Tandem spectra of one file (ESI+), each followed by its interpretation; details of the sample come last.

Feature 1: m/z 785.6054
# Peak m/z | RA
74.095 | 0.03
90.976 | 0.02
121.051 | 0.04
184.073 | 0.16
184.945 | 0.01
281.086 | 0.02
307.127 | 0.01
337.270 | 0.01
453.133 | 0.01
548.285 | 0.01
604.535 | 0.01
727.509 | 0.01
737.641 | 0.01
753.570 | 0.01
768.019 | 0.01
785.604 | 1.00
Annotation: Not annotated.

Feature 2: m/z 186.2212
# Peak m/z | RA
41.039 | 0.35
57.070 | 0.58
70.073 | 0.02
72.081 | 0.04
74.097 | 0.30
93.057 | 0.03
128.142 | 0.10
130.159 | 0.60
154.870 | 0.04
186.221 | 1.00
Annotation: Composition C12H28N+; not identified further.
Fragment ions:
41.039: C3H5+
57.070: C4H9+
72.081: C4H10N+
74.097: C4H12N+
128.142: C8H18N+ (C4H10 lost)
130.159: C8H20N+ (C4H8 lost)
186.221: C12H28N+ (precursor)

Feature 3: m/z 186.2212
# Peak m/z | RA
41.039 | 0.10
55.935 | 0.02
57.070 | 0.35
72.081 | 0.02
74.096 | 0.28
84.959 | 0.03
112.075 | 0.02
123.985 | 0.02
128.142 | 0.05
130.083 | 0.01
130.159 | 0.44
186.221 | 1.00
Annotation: Composition C12H28N+; not identified further.
Fragment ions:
41.039: C3H5+
57.070: C4H9+
72.081: C4H10N+
74.096: C4H12N+
128.142: C8H18N+ (C4H10 lost)
130.159: C8H20N+ (C4H8 lost)
186.221: C12H28N+ (precursor)

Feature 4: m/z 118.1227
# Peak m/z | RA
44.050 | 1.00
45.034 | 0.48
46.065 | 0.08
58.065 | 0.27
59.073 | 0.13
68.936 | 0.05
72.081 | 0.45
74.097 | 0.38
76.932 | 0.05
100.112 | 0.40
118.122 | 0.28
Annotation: Putatively N,N-Diethylethanolamine (C6H15NO, [M+H]+): CCN(CC)CCO.
Fragment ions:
44.050: C2H6N+ (C4H10O lost)
45.034: C2H5O+ (C4H11N lost)
46.065: C2H8N+ (C4H8O lost)
58.065: C3H8N+ (C3H8O lost)
72.081: C4H10N+ (C2H6O lost)
74.097: C4H12N+ (C2H4O lost)
100.112: C6H14N+ (H2O lost)
118.122: C6H16NO+ (precursor)

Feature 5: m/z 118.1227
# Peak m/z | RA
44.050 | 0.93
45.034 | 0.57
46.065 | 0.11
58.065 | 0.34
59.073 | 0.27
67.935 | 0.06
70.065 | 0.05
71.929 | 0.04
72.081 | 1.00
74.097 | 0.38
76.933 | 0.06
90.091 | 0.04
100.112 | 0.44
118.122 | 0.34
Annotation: N,N-Diethylethanolamine, C6H15NO, [M+H]+, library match (level 2). SMILES CCN(CC)CCO.
Fragment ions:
44.050: C2H6N+ (C4H10O lost)
45.034: C2H5O+ (C4H11N lost)
46.065: C2H8N+ (C4H8O lost)
58.065: C3H8N+ (C3H8O lost)
70.065: C4H8N+ (C2H8O lost)
72.081: C4H10N+ (C2H6O lost)
74.097: C4H12N+ (C2H4O lost)
100.112: C6H14N+ (H2O lost)
118.122: C6H16NO+ (precursor)

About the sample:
Sample origin: Homo sapiens
Acquired on: 6545 Q-TOF LC/MS
Title: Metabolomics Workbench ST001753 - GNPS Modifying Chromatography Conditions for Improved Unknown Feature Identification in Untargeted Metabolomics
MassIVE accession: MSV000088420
